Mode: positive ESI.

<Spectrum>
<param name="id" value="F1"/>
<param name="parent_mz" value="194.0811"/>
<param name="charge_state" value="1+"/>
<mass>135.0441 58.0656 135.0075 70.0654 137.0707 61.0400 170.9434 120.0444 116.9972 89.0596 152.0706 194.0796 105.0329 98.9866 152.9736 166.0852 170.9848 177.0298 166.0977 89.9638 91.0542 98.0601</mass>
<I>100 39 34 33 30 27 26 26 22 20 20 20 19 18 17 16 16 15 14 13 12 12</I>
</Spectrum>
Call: Ion formula C10H12NO3+; adduct and structure open. (p = 0.99). tR 56 s.
Annotated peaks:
  194.0796 C10H12NO3+ precursor
  166.0852 C9H12NO2+ (CO lost)
  152.0706 C8H10NO2+ (C2H2O lost)
  135.0441 C8H7O2+ (C2H5NO lost)
  120.0444 C7H6NO+ (C3H6O2 lost)
  105.0329 C7H5O+ (C3H7NO2 lost)
  98.0601 C5H8NO+ (C5H4O2 lost)
  91.0542 C7H7+
  89.0596 C4H9O2+
  70.0654 C4H8N+
  58.0656 C3H8N+

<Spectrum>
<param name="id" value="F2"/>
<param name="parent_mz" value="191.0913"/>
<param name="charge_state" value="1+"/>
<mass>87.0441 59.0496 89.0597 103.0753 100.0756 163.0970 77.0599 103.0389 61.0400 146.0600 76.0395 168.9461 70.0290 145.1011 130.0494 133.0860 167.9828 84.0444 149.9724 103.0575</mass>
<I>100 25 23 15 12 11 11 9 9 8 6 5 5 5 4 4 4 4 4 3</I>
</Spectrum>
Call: Ion formula C8H15O5+; adduct and structure open. (p = 0.99). tR 32 s.
Annotated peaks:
  163.0970 C7H15O4+ (CO lost)
  133.0860 C6H13O3+ (C2H2O2 lost)
  103.0753 C5H11O2+ (C3H4O3 lost)
  103.0389 C4H7O3+ (C4H8O2 lost)
  89.0597 C4H9O2+
  87.0441 C4H7O2+
  77.0599 C3H9O2+
  59.0496 C3H7O+

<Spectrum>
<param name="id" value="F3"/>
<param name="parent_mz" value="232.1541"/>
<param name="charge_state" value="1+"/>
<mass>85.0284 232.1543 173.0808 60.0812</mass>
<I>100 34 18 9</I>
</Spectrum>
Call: CAR 4:0, C11H21NO4, [M+H]+ (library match). tR 36 s.
Annotated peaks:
  232.1543 C11H22NO4+ precursor
  173.0808 C8H13O4+ (C3H9N lost)
  85.0284 C4H5O2+
  60.0812 C3H10N+

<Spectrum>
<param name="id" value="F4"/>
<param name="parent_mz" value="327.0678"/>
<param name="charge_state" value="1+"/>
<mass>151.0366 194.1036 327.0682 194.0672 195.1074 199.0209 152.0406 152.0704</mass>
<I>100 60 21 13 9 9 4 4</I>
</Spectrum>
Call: Ion C12H16NaO9+, likely [M+Na]+ of C12H16O9; structure open. (p = 0.97). tR 32 s.
Annotated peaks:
  327.0682 C12H16NaO9+ precursor
  199.0209 C6H8NaO6+
  151.0366 C6H8NaO3+
Chance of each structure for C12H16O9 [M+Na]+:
  0.11 CC1=C(OC2OC(C(=O)O)C(O)C(O)C2O)C(=O)C(C)O1 (in silico)
  0.89 something else

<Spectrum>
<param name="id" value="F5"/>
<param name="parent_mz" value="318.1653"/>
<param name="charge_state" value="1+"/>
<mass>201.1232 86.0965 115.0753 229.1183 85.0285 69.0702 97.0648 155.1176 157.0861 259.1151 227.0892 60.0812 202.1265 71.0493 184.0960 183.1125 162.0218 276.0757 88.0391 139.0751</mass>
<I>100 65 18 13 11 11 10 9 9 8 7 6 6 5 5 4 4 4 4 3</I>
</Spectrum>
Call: Ion C13H24N3O6+, likely [M+H]+ of C13H23N3O6; structure open. (p = 0.98). tR 37 s.
Annotated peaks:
  229.1183 C10H17N2O4+ (C3H7NO2 lost)
  201.1232 C9H17N2O3+
  184.0960 C9H14NO3+
  157.0861 C8H13O3+
  155.1176 C8H15N2O+
  115.0753 C6H11O2+
  97.0648 C6H9O+
  86.0965 C5H12N+
  85.0285 C4H5O2+
  71.0493 C4H7O+
  69.0702 C5H9+
  60.0812 C3H10N+

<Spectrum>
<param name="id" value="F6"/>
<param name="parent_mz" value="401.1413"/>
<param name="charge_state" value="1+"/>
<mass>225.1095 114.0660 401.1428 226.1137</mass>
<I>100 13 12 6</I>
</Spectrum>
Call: Ion C16H26NaO10+, likely [M+Na]+ of C16H26O10; structure open. (p = 0.97). tR 41 s.
Annotated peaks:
  401.1428 C16H26NaO10+ precursor
  225.1095 C10H18NaO4+

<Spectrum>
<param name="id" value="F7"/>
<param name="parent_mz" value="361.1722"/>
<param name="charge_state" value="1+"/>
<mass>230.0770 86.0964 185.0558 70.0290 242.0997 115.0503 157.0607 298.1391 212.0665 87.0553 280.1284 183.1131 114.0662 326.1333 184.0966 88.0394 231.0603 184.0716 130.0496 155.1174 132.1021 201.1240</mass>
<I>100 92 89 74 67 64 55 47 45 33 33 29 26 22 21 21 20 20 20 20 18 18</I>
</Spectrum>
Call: Ion C14H25N4O7+, likely [M+H]+ of C14H24N4O7; structure open. (p = 0.96). tR 34 s.
Annotated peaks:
  326.1333 C14H20N3O6+ (H2O + NH3 lost)
  298.1391 C13H20N3O5+ (CH5NO2 lost)
  280.1284 C13H18N3O4+ (CH7NO3 lost)
  242.0997 C9H14N4O4+•
  231.0603 C8H11N2O6+
  230.0770 C8H12N3O5+
  212.0665 C8H10N3O4+
  201.1240 C9H17N2O3+
  185.0558 C7H9N2O4+
  184.0966 C9H14NO3+
  184.0716 C7H10N3O3+
  183.1131 C9H15N2O2+
  157.0607 C6H9N2O3+
  155.1174 C8H15N2O+
  132.1021 C6H14NO2+
  130.0496 C5H8NO3+
  115.0503 C4H7N2O2+
  114.0662 C4H8N3O+
  88.0394 C3H6NO2+
  87.0553 C3H7N2O+
  86.0964 C5H12N+
  70.0290 C3H4NO+

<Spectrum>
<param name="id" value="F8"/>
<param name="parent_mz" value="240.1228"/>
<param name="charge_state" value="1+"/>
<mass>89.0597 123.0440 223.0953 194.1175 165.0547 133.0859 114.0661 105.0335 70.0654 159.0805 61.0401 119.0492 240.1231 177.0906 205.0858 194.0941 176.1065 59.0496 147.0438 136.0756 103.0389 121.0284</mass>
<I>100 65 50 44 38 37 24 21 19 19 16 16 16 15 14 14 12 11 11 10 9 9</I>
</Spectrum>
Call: Ion formula C12H18NO4+; adduct and structure open. Class: Carboxylic acids and derivatives. (p = 1.00). tR 40 s.
Annotated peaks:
  240.1231 C12H18NO4+ precursor
  223.0953 C12H15O4+ (NH3 lost)
  205.0858 C12H13O3+ (H2O + NH3 lost)
  194.1175 C11H16NO2+ (CH2O2 lost)
  194.0941 C11H14O3+•
  177.0906 C11H13O2+ (CH5NO2 lost)
  176.1065 C11H14NO+ (CH2O2 + H2O lost)
  165.0547 C9H9O3+ (C3H9NO lost)
  159.0805 C11H11O+ (CH7NO3 lost)
  147.0438 C9H7O2+ (C3H11NO2 lost)
  136.0756 C8H10NO+
  133.0859 C6H13O3+
  123.0440 C7H7O2+
  121.0284 C7H5O2+
  119.0492 C8H7O+
  105.0335 C7H5O+
  103.0389 C4H7O3+
  89.0597 C4H9O2+
  70.0654 C4H8N+
  59.0496 C3H7O+

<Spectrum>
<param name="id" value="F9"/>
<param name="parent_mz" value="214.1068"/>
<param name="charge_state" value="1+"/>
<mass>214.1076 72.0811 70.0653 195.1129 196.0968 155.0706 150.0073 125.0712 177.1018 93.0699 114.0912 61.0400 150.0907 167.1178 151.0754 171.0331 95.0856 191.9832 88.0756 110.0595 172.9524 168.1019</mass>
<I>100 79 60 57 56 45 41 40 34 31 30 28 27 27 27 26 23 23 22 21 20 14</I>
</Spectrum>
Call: Ion formula C10H16NO4+; adduct and structure open. (p = 0.91). tR 52 s.
Annotated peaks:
  214.1076 C10H16NO4+ precursor
  196.0968 C10H14NO3+ (H2O lost)
  168.1019 C9H14NO2+ (CH2O2 lost)
  155.0706 C8H11O3+ (C2H5NO lost)
  151.0754 C9H11O2+ (CH5NO2 lost)
  150.0907 C9H12NO+ (CH2O2 + H2O lost)
  114.0912 C6H12NO+
  110.0595 C6H8NO+
  95.0856 C7H11+
  93.0699 C7H9+
  88.0756 C4H10NO+
  72.0811 C4H10N+
  70.0653 C4H8N+

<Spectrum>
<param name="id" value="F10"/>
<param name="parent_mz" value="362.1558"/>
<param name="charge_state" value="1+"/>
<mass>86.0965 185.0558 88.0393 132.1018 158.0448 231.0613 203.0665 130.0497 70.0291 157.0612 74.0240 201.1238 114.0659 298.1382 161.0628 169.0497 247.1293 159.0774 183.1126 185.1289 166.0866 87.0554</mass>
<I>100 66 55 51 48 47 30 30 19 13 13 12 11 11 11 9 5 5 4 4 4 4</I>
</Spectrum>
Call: Ion C14H24N3O8+, likely [M+H]+ of C14H23N3O8; structure open. (p = 0.95). tR 40 s.
Annotated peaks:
  298.1382 C13H20N3O5+ (CH2O2 + H2O lost)
  247.1293 C10H19N2O5+
  231.0613 C8H11N2O6+
  203.0665 C7H11N2O5+
  201.1238 C9H17N2O3+
  185.1289 C9H17N2O2+
  185.0558 C7H9N2O4+
  183.1126 C9H15N2O2+
  169.0497 C8H9O4+
  166.0866 C9H12NO2+
  158.0448 C6H8NO4+
  157.0612 C6H9N2O3+
  132.1018 C6H14NO2+
  130.0497 C5H8NO3+
  114.0659 C4H8N3O+
  88.0393 C3H6NO2+
  87.0554 C3H7N2O+
  86.0965 C5H12N+
  74.0240 C2H4NO2+
  70.0291 C3H4NO+
Chance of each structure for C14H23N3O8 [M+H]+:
  0.12 Asp-Asp-Ile, CCC(C)C(NC(=O)C(CC(=O)O)NC(=O)C(N)CC(=O)O)C(=O)O
  0.11 Asp-Asp-Leu, CC(C)CC(NC(=O)C(CC(=O)O)NC(=O)C(N)CC(=O)O)C(=O)O
  0.77 something else

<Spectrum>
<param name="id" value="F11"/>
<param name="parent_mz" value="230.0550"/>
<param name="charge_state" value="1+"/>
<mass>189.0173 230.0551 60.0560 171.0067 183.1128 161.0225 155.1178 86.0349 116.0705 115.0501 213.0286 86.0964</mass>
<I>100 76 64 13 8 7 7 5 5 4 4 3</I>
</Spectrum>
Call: Putatively Amiloride (C6H8ClN7O, [M+H]+): c1(N)nc(N)c(C(=O)NC(=N)N)nc1Cl. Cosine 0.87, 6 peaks. tR 49 s.
Annotated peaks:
  230.0551 C6H9ClN7O+ precursor
  213.0286 C6H6ClN6O+ (NH3 lost)
  171.0067 C5H4ClN4O+ (piece *C(=O)c1nc(Cl)c(N)nc1N)
  161.0225 C4H6ClN4O+ (C2H3N3 lost)

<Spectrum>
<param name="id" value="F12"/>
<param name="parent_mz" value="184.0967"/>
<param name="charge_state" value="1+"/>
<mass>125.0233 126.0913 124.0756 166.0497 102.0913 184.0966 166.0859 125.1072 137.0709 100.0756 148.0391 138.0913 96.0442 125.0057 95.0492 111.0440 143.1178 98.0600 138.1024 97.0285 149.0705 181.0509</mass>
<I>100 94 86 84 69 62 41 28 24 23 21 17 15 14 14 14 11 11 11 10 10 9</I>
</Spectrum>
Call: Ion formula C9H14NO3+; adduct and structure open. (p = 1.00). tR 33 s.
Annotated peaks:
  184.0966 C9H14NO3+ precursor
  166.0859 C9H12NO2+ (H2O lost)
  138.0913 C8H12NO+ (CH2O2 lost)
  126.0913 C7H12NO+ (C2H2O2 lost)
  125.0233 C6H5O3+ (C3H9N lost)
  124.0756 C7H10NO+ (C2H4O2 lost)
  111.0440 C6H7O2+ (C3H7NO lost)
  102.0913 C5H12NO+ (C4H2O2 lost)
  100.0756 C5H10NO+ (C4H4O2 lost)
  98.0600 C5H8NO+ (C4H6O2 lost)
  97.0285 C5H5O2+ (C4H9NO lost)
  96.0442 C5H6NO+ (C4H8O2 lost)
  95.0492 C6H7O+ (C3H7NO2 lost)

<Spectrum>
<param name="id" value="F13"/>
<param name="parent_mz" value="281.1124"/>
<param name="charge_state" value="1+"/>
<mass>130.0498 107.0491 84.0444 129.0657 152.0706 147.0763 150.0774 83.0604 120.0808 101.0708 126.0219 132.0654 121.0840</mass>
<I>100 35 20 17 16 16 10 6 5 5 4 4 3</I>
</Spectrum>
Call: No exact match. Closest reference: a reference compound, NC(=O)CCC(NC(=O)CCc1ccccc1)C(=O)O ([M+H]+ 279.1339), shifted by +1.9793 (+O -CH2). Formula C13H16N2O5, [M+H]+. The scaffold is a hypothesis. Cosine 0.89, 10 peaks. tR 32 s.
Annotated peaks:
  152.0706 C8H10NO2+
  147.0763 C5H11N2O3+
  130.0498 C5H8NO3+
  129.0657 C5H9N2O2+
  107.0491 C7H7O+
  101.0708 C4H9N2O+
  84.0444 C4H6NO+
  83.0604 C4H7N2+

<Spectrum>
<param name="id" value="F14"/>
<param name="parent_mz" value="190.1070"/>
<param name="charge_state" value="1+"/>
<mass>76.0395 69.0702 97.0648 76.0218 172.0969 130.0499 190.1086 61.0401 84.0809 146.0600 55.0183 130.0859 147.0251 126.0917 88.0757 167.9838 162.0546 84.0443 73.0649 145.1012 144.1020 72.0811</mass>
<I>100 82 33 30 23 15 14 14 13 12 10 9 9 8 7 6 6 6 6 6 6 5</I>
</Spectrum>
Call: Ion formula C8H16NO4+; adduct and structure open. (p = 1.00). tR 42 s.
Annotated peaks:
  190.1086 C8H16NO4+ precursor
  172.0969 C8H14NO3+ (H2O lost)
  144.1020 C7H14NO2+ (CH2O2 lost)
  130.0859 C6H12NO2+ (C2H4O2 lost)
  130.0499 C5H8NO3+ (C3H8O lost)
  126.0917 C7H12NO+ (CH2O2 + H2O lost)
  97.0648 C6H9O+ (C2H7NO3 lost)
  88.0757 C4H10NO+
  84.0809 C5H10N+
  84.0443 C4H6NO+
  76.0395 C2H6NO2+
  73.0649 C4H9O+
  72.0811 C4H10N+
  69.0702 C5H9+
  55.0183 C3H3O+

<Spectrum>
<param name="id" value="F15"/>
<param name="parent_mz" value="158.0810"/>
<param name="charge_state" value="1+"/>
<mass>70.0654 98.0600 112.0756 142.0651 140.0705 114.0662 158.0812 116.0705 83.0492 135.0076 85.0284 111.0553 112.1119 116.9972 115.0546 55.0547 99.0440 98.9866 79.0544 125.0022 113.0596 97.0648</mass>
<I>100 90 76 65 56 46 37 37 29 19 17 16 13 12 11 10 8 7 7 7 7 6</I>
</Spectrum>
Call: Ion C7H12NO3+, likely [M+H]+ of C7H11NO3; structure open. (p = 0.89). tR 29 s.
Annotated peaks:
  158.0812 C7H12NO3+ precursor
  140.0705 C7H10NO2+ (H2O lost)
  116.0705 C5H10NO2+ (C2H2O lost)
  113.0596 C6H9O2+ (CH3NO lost)
  112.0756 C6H10NO+ (CH2O2 lost)
  99.0440 C5H7O2+ (C2H5NO lost)
  98.0600 C5H8NO+ (C2H4O2 lost)
  97.0648 C6H9O+ (CH3NO2 lost)
  85.0284 C4H5O2+ (C3H7NO lost)
  83.0492 C5H7O+ (C2H5NO2 lost)
  79.0544 C6H7+ (CH5NO3 lost)
  70.0654 C4H8N+ (C3H4O3 lost)
  55.0547 C4H7+
Chance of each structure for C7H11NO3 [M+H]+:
  0.35 N-acetylproline, CC(=O)N1CCCC1C(=O)O
  0.03 Paramethadione, CCC1(C)OC(=O)N(C)C1=O
  0.62 something else

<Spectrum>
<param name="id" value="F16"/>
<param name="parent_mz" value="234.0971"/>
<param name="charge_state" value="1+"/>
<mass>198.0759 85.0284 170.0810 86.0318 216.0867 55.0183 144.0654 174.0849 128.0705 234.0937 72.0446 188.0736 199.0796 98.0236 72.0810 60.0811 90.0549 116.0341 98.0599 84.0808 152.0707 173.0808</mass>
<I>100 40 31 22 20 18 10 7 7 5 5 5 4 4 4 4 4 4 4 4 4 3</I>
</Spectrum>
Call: Ion C9H16NO6+, likely [M+H]+ of C9H15NO6; structure open. (p = 0.95). tR 32 s.
Annotated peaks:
  216.0867 C9H14NO5+ (H2O lost)
  198.0759 C9H12NO4+ (2 H2O lost)
  170.0810 C8H12NO3+ (CH2O2 + H2O lost)
  144.0654 C6H10NO3+ (C3H6O3 lost)
  128.0705 C6H10NO2+
  98.0236 C4H4NO2+
  85.0284 C4H5O2+
  72.0810 C4H10N+
  72.0446 C3H6NO+
  60.0811 C3H10N+
  55.0183 C3H3O+
Chance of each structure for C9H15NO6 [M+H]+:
  0.50 CC(C)(C(=O)O)C(O)C(=O)NCCC(=O)O
  0.50 something else

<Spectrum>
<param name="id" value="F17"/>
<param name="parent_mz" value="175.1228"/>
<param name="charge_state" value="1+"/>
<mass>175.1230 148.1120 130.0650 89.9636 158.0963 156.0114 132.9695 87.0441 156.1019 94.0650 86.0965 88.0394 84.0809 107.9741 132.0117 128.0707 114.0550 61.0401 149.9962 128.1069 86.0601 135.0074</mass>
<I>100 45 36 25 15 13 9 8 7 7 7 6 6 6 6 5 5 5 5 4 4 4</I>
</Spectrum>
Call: Ion formula C11H15N2+; adduct and structure open. Possibly formed in the source. (p = 1.00). tR 39 s.
Annotated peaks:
  175.1230 C11H15N2+ precursor
  158.0963 C11H12N+ (NH3 lost)
  148.1120 C10H14N+ (HCN lost)
  130.0650 C9H8N+ (C2H7N lost)
  94.0650 C6H8N+ (C5H7N lost)
  86.0965 C5H12N+ (C6H3N lost)
  84.0809 C5H10N+ (C6H5N lost)

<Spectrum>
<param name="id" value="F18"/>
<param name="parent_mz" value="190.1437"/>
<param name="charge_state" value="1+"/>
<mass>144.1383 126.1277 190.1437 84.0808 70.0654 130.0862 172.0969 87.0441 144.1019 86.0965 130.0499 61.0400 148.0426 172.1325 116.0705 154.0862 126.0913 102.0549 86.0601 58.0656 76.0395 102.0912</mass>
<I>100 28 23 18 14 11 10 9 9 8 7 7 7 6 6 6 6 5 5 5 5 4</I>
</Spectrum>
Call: Ion C9H20NO3+, likely [M+H]+ of C9H19NO3; structure open. (p = 0.99). tR 27 s.
Annotated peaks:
  190.1437 C9H20NO3+ precursor
  172.1325 C9H18NO2+ (H2O lost)
  144.1383 C8H18NO+ (CH2O2 lost)
  144.1019 C7H14NO2+ (C2H6O lost)
  130.0862 C6H12NO2+ (C3H8O lost)
  126.1277 C8H16N+ (CH2O2 + H2O lost)
  126.0913 C7H12NO+ (C2H8O2 lost)
  116.0705 C5H10NO2+ (C4H10O lost)
  102.0912 C5H12NO+ (C4H8O2 lost)
  102.0549 C4H8NO2+ (C5H12O lost)
  87.0441 C4H7O2+
  86.0965 C5H12N+
  86.0601 C4H8NO+
  84.0808 C5H10N+
  76.0395 C2H6NO2+
  70.0654 C4H8N+
  58.0656 C3H8N+
Chance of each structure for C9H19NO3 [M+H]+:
  0.14 2-(2-hydroxypropylamino)-3-methylpentanoic acid, CCC(C)C(NCC(C)O)C(=O)O
  0.03 2-(2-hydroxypropylamino)-4-methylpentanoic acid, CC(C)CC(NCC(C)O)C(=O)O
  0.83 something else

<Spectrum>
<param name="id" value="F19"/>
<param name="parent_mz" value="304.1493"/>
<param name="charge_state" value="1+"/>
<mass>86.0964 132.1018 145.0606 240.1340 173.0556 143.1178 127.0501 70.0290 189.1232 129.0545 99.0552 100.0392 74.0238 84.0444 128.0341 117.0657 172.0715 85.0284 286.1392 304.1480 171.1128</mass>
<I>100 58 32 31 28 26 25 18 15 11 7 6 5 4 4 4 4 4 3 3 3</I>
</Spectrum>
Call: Ion C12H22N3O6+, likely [M+H]+ of C12H21N3O6; structure open. Class: Polypeptides. (p = 0.99). tR 41 s.
Annotated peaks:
  304.1480 C12H22N3O6+ precursor
  240.1340 C11H18N3O3+ (CH2O2 + H2O lost)
  189.1232 C8H17N2O3+
  173.0556 C6H9N2O4+
  172.0715 C6H10N3O3+
  145.0606 C5H9N2O3+
  143.1178 C7H15N2O+
  132.1018 C6H14NO2+
  129.0545 C6H9O3+
  128.0341 C5H6NO3+
  127.0501 C5H7N2O2+
  117.0657 C4H9N2O2+
  100.0392 C4H6NO2+
  99.0552 C4H7N2O+
  86.0964 C5H12N+
  84.0444 C4H6NO+
  74.0238 C2H4NO2+
  70.0290 C3H4NO+
Chance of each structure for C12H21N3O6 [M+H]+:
  0.16 Asp-Gly-Leu, CC(C)CC(NC(=O)CNC(=O)C(N)CC(=O)O)C(=O)O
  0.09 Asp-Gly-Ile, CCC(C)C(NC(=O)CNC(=O)C(N)CC(=O)O)C(=O)O
  0.75 something else

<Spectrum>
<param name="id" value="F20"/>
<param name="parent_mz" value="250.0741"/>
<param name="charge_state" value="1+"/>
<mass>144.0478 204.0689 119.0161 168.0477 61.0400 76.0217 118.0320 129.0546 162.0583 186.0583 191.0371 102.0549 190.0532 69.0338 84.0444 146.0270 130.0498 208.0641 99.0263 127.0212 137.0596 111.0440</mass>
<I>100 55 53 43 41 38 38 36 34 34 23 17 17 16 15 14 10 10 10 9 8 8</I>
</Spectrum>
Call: Ion C9H16NO5S+, likely [M+H]+ of C9H15NO5S; structure open. (p = 0.96). tR 55 s.
Annotated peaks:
  208.0641 C7H14NO4S+ (C2H2O lost)
  204.0689 C8H14NO3S+ (CH2O2 lost)
  191.0371 C7H11O4S+ (C2H5NO lost)
  190.0532 C7H12NO3S+ (C2H4O2 lost)
  186.0583 C8H12NO2S+ (CH2O2 + H2O lost)
  168.0477 C8H10NOS+ (CH6O4 lost)
  162.0583 C6H12NO2S+ (C3H4O3 lost)
  146.0270 C5H8NO2S+
  144.0478 C6H10NOS+
  137.0596 C8H9O2+
  130.0498 C5H8NO3+
  129.0546 C6H9O3+
  127.0212 C6H7OS+
  119.0161 C4H7O2S+
  118.0320 C4H8NOS+
  111.0440 C6H7O2+
  102.0549 C4H8NO2+
  99.0263 C5H7S+
  84.0444 C4H6NO+
  76.0217 C2H6NS+
  69.0338 C4H5O+
Chance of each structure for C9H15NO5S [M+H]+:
  0.35 CC(=O)NC(CSCC(C)C(=O)O)C(=O)O
  0.26 3-[(2R)-2-acetamido-2-carboxyethyl]sulfanylbutanoic acid, CC(=O)NC(CSC(C)CC(=O)O)C(=O)O
  0.39 something else

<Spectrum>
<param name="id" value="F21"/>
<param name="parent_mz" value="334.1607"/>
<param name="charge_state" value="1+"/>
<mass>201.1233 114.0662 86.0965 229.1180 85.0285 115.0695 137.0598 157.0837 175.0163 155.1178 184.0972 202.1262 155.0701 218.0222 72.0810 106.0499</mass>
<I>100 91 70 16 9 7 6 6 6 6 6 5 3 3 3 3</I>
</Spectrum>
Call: Ion C13H24N3O7+, likely [M+H]+ of C13H23N3O7; structure open. (p = 0.92). tR 29 s.
Annotated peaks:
  229.1180 C10H17N2O4+
  201.1233 C9H17N2O3+
  184.0972 C9H14NO3+
  155.1178 C8H15N2O+
  137.0598 C8H9O2+
  114.0662 C4H8N3O+
  86.0965 C5H12N+
  85.0285 C4H5O2+

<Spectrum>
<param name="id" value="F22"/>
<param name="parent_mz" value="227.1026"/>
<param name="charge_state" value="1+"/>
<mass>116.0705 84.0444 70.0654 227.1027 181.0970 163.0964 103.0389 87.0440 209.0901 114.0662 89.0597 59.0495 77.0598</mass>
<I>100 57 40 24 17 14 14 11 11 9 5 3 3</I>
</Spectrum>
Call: Level 3: C10H14N2O4 | [M+H]+ | PyroGlu-Pro or isomer | O=C1CCC(C(=O)N2CCCC2C(=O)O)N1. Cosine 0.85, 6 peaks. tR 30 s.
Annotated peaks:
  227.1027 C10H15N2O4+ precursor
  181.0970 C9H13N2O2+ (CH2O2 lost)
  116.0705 C5H10NO2+
  84.0444 C4H6NO+
  70.0654 C4H8N+

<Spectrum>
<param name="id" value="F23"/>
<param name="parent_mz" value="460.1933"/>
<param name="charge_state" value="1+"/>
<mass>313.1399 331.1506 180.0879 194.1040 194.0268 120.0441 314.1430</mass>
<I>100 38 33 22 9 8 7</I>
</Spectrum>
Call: [M+H]+ of C20H25N7O6: 5-methyltetrahydrofolic acid, CN1c2c(nc(N)[nH]c2=O)NCC1CNc1ccc(C(=O)NC(CCC(=O)O)C(=O)O)cc1. (p = 0.92). tR 40 s.
Annotated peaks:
  331.1506 C15H19N6O3+
  194.1040 C8H12N5O+ (piece *CC1CNc2nc(N)[nH]c(=O)c2N1C)
  180.0879 C7H10N5O+ (piece *C1CNc2nc(N)[nH]c(=O)c2N1C)
  120.0441 C7H6NO+
Chance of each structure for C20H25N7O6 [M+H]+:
  0.92 5-methyltetrahydrofolic acid, CN1c2c(nc(N)[nH]c2=O)NCC1CNc1ccc(C(=O)NC(CCC(=O)O)C(=O)O)cc1
  0.08 something else

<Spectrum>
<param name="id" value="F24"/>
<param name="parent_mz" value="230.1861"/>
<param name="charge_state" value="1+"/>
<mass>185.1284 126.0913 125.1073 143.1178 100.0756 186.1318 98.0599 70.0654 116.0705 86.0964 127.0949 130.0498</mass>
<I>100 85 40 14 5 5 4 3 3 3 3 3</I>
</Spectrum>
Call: Ion formula C11H24N3O2+; adduct and structure open. (p = 0.98). tR 41 s.
Annotated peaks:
  185.1284 C9H17N2O2+ (C2H7N lost)
  143.1178 C7H15N2O+ (C4H9NO lost)
  126.0913 C7H12NO+
  125.1073 C7H13N2+
  100.0756 C5H10NO+

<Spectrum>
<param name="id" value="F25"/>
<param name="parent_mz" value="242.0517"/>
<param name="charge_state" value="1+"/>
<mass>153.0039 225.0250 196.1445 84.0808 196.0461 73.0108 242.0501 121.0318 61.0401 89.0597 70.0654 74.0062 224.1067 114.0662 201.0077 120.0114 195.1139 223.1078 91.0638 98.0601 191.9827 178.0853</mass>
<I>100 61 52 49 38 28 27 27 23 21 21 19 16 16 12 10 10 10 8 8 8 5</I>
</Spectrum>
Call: Ion C7H16NO4S2+, likely [M+H]+ of C7H15NO4S2; structure open. (p = 0.93). tR 42 s.
Annotated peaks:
  242.0501 C7H16NO4S2+ precursor
  225.0250 C7H13O4S2+ (NH3 lost)
  196.0461 C6H14NO2S2+ (CH2O2 lost)
  153.0039 C4H9O2S2+ (C3H7NO2 lost)
  121.0318 C4H9O2S+
  120.0114 C3H6NO2S+
  98.0601 C5H8NO+
  89.0597 C4H9O2+
  84.0808 C5H10N+
  74.0062 C2H4NS+
  73.0108 C3H5S+
  70.0654 C4H8N+
Chance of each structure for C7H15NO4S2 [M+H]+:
  0.13 2-amino-3-(3-methylsulfonylpropylsulfanyl)propanoic acid, CS(=O)(=O)CCCSCC(N)C(=O)O (in silico)
  0.87 something else

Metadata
Organism or sample type: Homo sapiens
Acquired on: Q Exactive
Sample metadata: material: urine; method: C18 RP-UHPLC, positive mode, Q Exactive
Data set: IIN - Seed Urine Data
Accession: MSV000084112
